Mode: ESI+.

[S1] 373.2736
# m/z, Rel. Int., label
55.0538, 31, 
81.0697, 86, C6H9+
107.0850, 36, 
113.0924, 35, 
119.0836, 33, 
121.0992, 61, 
131.0865, 40, 
135.1153, 65, 
145.1020, 72, 
147.1128, 31, 
149.1302, 30, 
161.1329, 78, C12H17+
163.1457, 37, 
167.1104, 37, 
171.1153, 37, 
175.0731, 46, 
185.1324, 27, 
187.1088, 34, 
195.1363, 64, C12H19O2+
199.1491, 86, 
213.1639, 71, C16H21+
227.1415, 154, C16H19O+
227.1776, 34, 
228.1776, 27, 
231.1704, 29, 
235.1647, 31, 
238.8650, 31, 
239.1710, 27, 
243.1327, 31, 
245.1538, 114, C16H21O2+
250.8317, 59, 
273.1780, 48, 
337.2507, 58, C24H33O+
338.2542, 29, 
355.2618, 999, C24H35O2+
356.2644, 58, 
Interpretation: Ion formula C24H37O3+; adduct and structure open. Class: Steroids and steroid derivatives. Estimated probability 1.00.

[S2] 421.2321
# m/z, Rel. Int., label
85.0263, 9, 
109.1023, 5, 
123.9202, 9, 
141.0905, 33, C8H13O2+
141.1155, 6, 
146.9809, 73, C2H5NaO4P+
147.9871, 9, 
151.1095, 32, 
151.1388, 27, 
187.1450, 20, 
201.8628, 23, 
203.0445, 34, C6H13NaO4P+
204.0465, 11, 
221.0536, 90, C6H15NaO5P+
221.1875, 9, 
265.0800, 23, 
270.2476, 37, 
283.8197, 11, 
312.7978, 20, 
314.7476, 6, 
321.1424, 263, C12H27NaO6P+
321.8718, 9, 
322.1418, 9, 
345.8375, 23, 
370.8078, 39, 
377.2026, 17, 
389.2119, 7, 
421.2313, 999, precursor
Interpretation: Tentative: Tri(butoxyethyl)phosphate (C18H39O7P, [M+Na]+), CCCCOCCOP(=O)(OCCOCCCC)OCCOCCCC, or a close isomer. Compound class: Organic acids and derivatives / Organic phosphoric acids and derivatives.

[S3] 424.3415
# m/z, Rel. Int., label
55.0539, 53, C4H7+
57.0686, 22, 
60.0810, 195, C3H10N+
69.0700, 116, C5H9+
71.0486, 20, 
81.0691, 26, 
83.0838, 21, 
85.0283, 782, C4H5O2+
88.9774, 27, 
97.1009, 33, C7H13+
107.0841, 27, 
108.0882, 28, 
109.1000, 56, C8H13+
111.0779, 24, 
111.1161, 39, C8H15+
123.1136, 24, 
135.1148, 24, 
144.1015, 43, C7H14NO2+
157.0457, 22, 
161.1329, 18, 
163.1448, 16, 
227.1272, 27, 
241.9672, 16, 
245.2266, 40, C18H29+
281.1678, 16, 
362.7688, 23, 
365.2705, 29, 
424.3409, 999, precursor
Interpretation: [M+H]+ of CAR 18:2, C25H45NO4 (rule-based lipid annotation).

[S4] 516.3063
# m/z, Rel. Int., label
86.0968, 70, C5H12N+
104.1073, 999, C5H14NO+
105.1088, 45, 
146.9805, 55, C2H5NaO4P+
311.2563, 21, 
457.2312, 848, C21H39NaO7P+
458.2332, 66, 
516.3050, 491, precursor
Interpretation: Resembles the [M+Na]+ spectrum of LPC 18:0 (m/z 546.3530); the precursor differs by -C2H6. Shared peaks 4, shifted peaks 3. Formula C24H48NO7P, [M+Na]+.

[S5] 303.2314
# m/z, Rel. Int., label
43.0544, 188, C3H7+
55.0541, 180, C4H7+
57.0692, 255, C4H9+
67.0540, 322, C5H7+
81.0682, 151, 
85.0626, 177, 
85.1012, 295, C6H13+
88.9797, 132, 
91.0539, 999, C7H7+
93.0690, 153, C7H9+
95.0860, 500, C7H11+
105.0694, 344, C8H9+
107.0858, 129, C8H11+
109.1010, 221, C8H13+
119.0868, 824, 
133.1011, 188, C10H13+
139.0739, 119, 
141.0679, 164, 
143.0860, 179, C11H11+
145.1014, 235, C11H13+
149.0974, 245, 
151.1476, 146, C11H19+
155.0837, 118, 
159.1178, 142, 
163.1462, 185, 
173.1319, 153, C13H17+
175.1463, 303, 
189.1635, 147, C14H21+
199.9097, 115, 
201.1638, 272, C15H21+
215.8631, 129, 
230.1513, 132, 
257.1868, 137, 
261.1793, 177, 
267.2138, 103, 
303.2310, 715, precursor
Interpretation: Ion formula C20H31O2+; adduct and structure open. Estimated probability 1.00.

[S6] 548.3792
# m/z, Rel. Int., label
57.0700, 38, 
101.0605, 45, 
104.1070, 48, 
111.0440, 140, C6H7O2+
129.0539, 169, C6H9O3+
183.1004, 30, 
201.1112, 364, C10H17O4+
202.1138, 26, 
219.1219, 23, 
255.1558, 28, 
273.1681, 679, C14H25O5+
274.1720, 63, 
313.2361, 999, C18H33O4+
314.2412, 81, 
401.2166, 508, 
513.3434, 111, C28H49O8+
Interpretation: Ion C28H54NO9+, likely [M+NH4]+ of C28H50O9; structure open. Class: Fatty Acyls. Estimated probability 0.99.

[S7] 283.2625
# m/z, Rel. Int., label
43.0184, 393, C2H3O+
55.0546, 250, C4H7+
57.0704, 221, C4H9+
67.0544, 462, C5H7+
69.0706, 265, C5H9+
71.0491, 412, C4H7O+
71.0828, 146, 
81.0690, 205, C6H9+
83.0846, 89, C6H11+
85.0982, 109, 
89.0602, 259, 
93.0701, 203, C7H9+
95.0857, 682, C7H11+
95.1148, 22, 
97.0631, 233, 
97.0998, 79, 
107.0849, 167, C8H11+
109.1008, 999, C8H13+
111.0791, 318, 
111.1288, 31, 
121.0991, 161, 
129.0881, 113, 
133.0988, 305, 
135.1171, 270, C10H15+
139.1098, 27, 
145.1025, 247, 
149.1300, 188, 
151.8640, 57, 
151.9198, 28, 
155.0821, 39, 
167.0448, 78, 
197.9871, 77, 
203.1747, 314, 
207.8022, 128, 
251.8249, 142, 
267.0120, 94, 
Interpretation: Ion C18H35O2+, likely [M+H]+ of C18H34O2; structure open. Estimated probability 0.92.

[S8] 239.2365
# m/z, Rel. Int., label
41.0383, 48, C3H5+
43.0545, 505, C3H7+
45.0338, 30, 
55.0542, 143, C4H7+
57.0344, 39, 
57.0698, 999, C4H9+
67.0541, 95, C5H7+
69.0694, 66, C5H9+
71.0853, 263, C5H11+
81.0698, 75, C6H9+
85.1015, 115, C6H13+
92.0501, 32, 
93.0681, 36, 
95.0856, 120, C7H11+
97.1015, 26, 
100.9339, 25, 
176.9067, 22, 
176.9219, 20, 
183.1170, 23, 
194.8899, 29, 
212.0818, 25, 
221.0711, 26, 
Interpretation: Ion formula C16H31O+; adduct and structure open. Class: Fatty Acyls. Estimated probability 1.00.

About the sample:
Sample origin: Homo sapiens
Acquired on: 6545 Q-TOF LC/MS
Dataset: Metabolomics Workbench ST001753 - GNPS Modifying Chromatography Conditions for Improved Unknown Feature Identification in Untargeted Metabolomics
